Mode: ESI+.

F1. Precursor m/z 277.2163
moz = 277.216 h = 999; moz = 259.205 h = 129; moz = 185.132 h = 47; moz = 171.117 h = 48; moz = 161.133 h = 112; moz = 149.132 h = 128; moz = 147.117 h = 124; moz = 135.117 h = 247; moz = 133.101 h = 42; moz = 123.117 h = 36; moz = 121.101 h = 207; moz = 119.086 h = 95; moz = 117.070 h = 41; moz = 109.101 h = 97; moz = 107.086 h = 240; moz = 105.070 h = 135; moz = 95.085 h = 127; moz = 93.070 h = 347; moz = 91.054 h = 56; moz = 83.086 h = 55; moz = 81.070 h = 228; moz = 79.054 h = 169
Ion formula C18H29O2+; adduct and structure open. Estimated probability 1.00. It comes off at 292 s.
Fragment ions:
79.054 = C6H7+
81.070 = C6H9+
83.086 = C6H11+
91.054 = C7H7+
93.070 = C7H9+
95.085 = C7H11+
105.070 = C8H9+
107.086 = C8H11+
109.101 = C8H13+
117.070 = C9H9+
119.086 = C9H11+
121.101 = C9H13+
123.117 = C9H15+
133.101 = C10H13+
135.117 = C10H15+
147.117 = C11H15+
149.132 = C11H17+
161.133 = C12H17+
259.205 = C18H27O+
277.216 = C18H29O2+ precursor

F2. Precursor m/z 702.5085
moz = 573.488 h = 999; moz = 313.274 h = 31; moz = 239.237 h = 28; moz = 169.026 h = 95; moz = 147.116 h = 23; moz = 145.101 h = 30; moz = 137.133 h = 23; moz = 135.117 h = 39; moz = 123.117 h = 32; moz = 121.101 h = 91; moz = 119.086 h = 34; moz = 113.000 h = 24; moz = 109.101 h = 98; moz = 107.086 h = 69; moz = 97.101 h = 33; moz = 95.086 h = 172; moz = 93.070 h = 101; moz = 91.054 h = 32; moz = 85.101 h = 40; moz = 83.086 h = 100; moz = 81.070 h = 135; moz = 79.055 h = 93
Ion formula C38H73NO8P+; adduct and structure open. Class: Glycerophospholipids. Estimated probability 0.99. It comes off at 292 s.
Fragment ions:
79.055 = C6H7+
81.070 = C6H9+
83.086 = C6H11+
93.070 = C7H9+
95.086 = C7H11+
107.086 = C8H11+
109.101 = C8H13+
121.101 = C9H13+
169.026 = C4H10O5P+
573.488 = C37H65O4+

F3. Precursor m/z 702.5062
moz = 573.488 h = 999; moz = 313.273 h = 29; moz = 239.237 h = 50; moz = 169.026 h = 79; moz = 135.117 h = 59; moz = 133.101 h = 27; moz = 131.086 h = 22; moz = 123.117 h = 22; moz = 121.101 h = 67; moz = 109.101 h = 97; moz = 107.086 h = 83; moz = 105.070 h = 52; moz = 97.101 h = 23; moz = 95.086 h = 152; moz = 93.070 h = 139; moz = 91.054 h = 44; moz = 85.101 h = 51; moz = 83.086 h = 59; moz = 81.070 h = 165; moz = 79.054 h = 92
Ion formula C38H73NO8P+; adduct and structure open. Estimated probability 0.99. It comes off at 295 s.
Fragment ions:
79.054 = C6H7+
81.070 = C6H9+
83.086 = C6H11+
85.101 = C6H13+
91.054 = C7H7+
93.070 = C7H9+
95.086 = C7H11+
105.070 = C8H9+
107.086 = C8H11+
109.101 = C8H13+
121.101 = C9H13+
135.117 = C10H15+
169.026 = C4H10O5P+
239.237 = C16H31O+
573.488 = C37H65O4+

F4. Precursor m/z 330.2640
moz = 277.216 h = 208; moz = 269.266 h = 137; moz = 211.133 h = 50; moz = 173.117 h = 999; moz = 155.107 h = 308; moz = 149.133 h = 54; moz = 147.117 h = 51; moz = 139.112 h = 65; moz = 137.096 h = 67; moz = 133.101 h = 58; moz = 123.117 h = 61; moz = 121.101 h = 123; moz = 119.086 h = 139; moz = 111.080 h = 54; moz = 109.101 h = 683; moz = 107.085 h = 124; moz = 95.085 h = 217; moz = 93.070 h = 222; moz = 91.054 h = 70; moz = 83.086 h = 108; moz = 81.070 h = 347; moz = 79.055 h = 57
Ion C18H36NO4+, likely [M+NH4]+ of C18H32O4; structure open. Estimated probability 0.94. It comes off at 296 s.
Fragment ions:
79.055 = C6H7+
81.070 = C6H9+
83.086 = C6H11+
91.054 = C7H7+
93.070 = C7H9+
95.085 = C7H11+
107.085 = C8H11+
109.101 = C8H13+
111.080 = C7H11O+
119.086 = C9H11+
121.101 = C9H13+
123.117 = C9H15+
133.101 = C10H13+
137.096 = C9H13O+
139.112 = C9H15O+
147.117 = C11H15+
149.133 = C11H17+
155.107 = C9H15O2+
173.117 = C9H17O3+
277.216 = C18H29O2+

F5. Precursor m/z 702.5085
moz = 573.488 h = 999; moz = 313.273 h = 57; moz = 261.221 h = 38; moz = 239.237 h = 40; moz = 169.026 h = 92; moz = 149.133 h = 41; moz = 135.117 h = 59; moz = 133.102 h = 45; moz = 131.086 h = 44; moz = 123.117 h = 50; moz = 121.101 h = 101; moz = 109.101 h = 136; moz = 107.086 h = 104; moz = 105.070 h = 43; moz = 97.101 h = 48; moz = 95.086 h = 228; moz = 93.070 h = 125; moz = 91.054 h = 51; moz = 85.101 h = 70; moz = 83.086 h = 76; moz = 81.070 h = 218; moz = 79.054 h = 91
Ion formula C38H73NO8P+; adduct and structure open. Estimated probability 0.99. It comes off at 301 s.
Fragment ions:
79.054 = C6H7+
81.070 = C6H9+
83.086 = C6H11+
85.101 = C6H13+
91.054 = C7H7+
93.070 = C7H9+
95.086 = C7H11+
97.101 = C7H13+
105.070 = C8H9+
107.086 = C8H11+
109.101 = C8H13+
121.101 = C9H13+
123.117 = C9H15+
131.086 = C10H11+
133.102 = C10H13+
135.117 = C10H15+
149.133 = C11H17+
169.026 = C4H10O5P+
313.273 = C19H37O3+
573.488 = C37H65O4+

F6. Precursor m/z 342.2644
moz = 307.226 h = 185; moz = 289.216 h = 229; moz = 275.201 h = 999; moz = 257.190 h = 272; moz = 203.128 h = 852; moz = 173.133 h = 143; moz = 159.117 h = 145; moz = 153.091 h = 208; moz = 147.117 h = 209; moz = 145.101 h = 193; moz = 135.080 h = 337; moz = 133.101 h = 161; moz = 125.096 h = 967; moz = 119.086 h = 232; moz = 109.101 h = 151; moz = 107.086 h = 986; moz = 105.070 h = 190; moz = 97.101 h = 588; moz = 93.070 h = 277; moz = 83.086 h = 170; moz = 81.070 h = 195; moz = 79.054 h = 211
Ion formula C19H36NO4+; adduct and structure open. Estimated probability 0.98. It comes off at 303 s.
Fragment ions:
79.054 = C6H7+
81.070 = C6H9+
83.086 = C6H11+
93.070 = C7H9+
97.101 = C7H13+
105.070 = C8H9+
107.086 = C8H11+
109.101 = C8H13+
119.086 = C9H11+
125.096 = C8H13O+
133.101 = C10H13+
135.080 = C9H11O+
145.101 = C11H13+
147.117 = C11H15+
153.091 = C9H13O2+
159.117 = C12H15+
173.133 = C13H17+
203.128 = C10H19O4+
257.190 = C18H25O+
275.201 = C18H27O2+
289.216 = C19H29O2+
307.226 = C19H31O3+

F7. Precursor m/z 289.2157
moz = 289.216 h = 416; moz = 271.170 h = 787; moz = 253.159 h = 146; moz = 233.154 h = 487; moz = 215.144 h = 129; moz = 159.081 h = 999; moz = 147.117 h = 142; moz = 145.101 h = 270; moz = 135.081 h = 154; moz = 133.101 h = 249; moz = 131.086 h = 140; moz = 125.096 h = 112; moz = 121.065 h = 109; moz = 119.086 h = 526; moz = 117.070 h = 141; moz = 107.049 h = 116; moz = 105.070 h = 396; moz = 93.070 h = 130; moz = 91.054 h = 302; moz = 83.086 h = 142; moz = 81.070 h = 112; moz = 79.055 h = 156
Ion formula C19H29O2+; adduct and structure open. Estimated probability 1.00. It comes off at 304 s.
Fragment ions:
79.055 = C6H7+
81.070 = C6H9+
83.086 = C6H11+
91.054 = C7H7+
93.070 = C7H9+
105.070 = C8H9+
107.049 = C7H7O+
117.070 = C9H9+
119.086 = C9H11+
121.065 = C8H9O+
125.096 = C8H13O+
131.086 = C10H11+
133.101 = C10H13+
135.081 = C9H11O+
145.101 = C11H13+
147.117 = C11H15+
159.081 = C11H11O+
215.144 = C15H19O+
233.154 = C15H21O2+
289.216 = C19H29O2+ precursor

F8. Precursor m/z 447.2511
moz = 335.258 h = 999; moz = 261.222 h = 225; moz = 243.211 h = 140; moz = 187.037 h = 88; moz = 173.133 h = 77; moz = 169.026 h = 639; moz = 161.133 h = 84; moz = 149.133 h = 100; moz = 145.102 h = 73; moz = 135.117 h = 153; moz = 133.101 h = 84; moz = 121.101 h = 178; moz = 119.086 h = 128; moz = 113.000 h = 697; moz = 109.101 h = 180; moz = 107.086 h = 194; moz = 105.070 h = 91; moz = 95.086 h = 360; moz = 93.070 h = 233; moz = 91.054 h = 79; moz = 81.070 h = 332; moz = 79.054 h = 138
Ion C22H40O7P+, likely [M+H]+ of C22H39O7P; structure open. Estimated probability 0.98. It comes off at 305 s.
Chance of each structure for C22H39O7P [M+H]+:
CCC=CCC=CCC=CCCCCCCCC(=O)OCC(O)COP(=O)(O)OC (in silico), p=11%
CCC=CCC=CCC=CCCCCCCCC(=O)OC(CO)COP(=O)(O)OC (in silico), p=4%
something else, p=85%
Fragment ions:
79.054 = C6H7+
81.070 = C6H9+
91.054 = C7H7+
93.070 = C7H9+
95.086 = C7H11+
105.070 = C8H9+
107.086 = C8H11+
109.101 = C8H13+
113.000 = CH6O4P+
119.086 = C9H11+
121.101 = C9H13+
133.101 = C10H13+
135.117 = C10H15+
145.102 = C11H13+
149.133 = C11H17+
161.133 = C12H17+
169.026 = C4H10O5P+
173.133 = C13H17+
187.037 = C4H12O6P+
243.211 = C18H27+
261.222 = C18H29O+
335.258 = C21H35O3+

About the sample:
Organism: Cucumis melo
Mass spectrometer: Q Exactive
Material: stem 5
Treatment: Pseudomonas 1606 and 3610 together
Title: bacterized plants
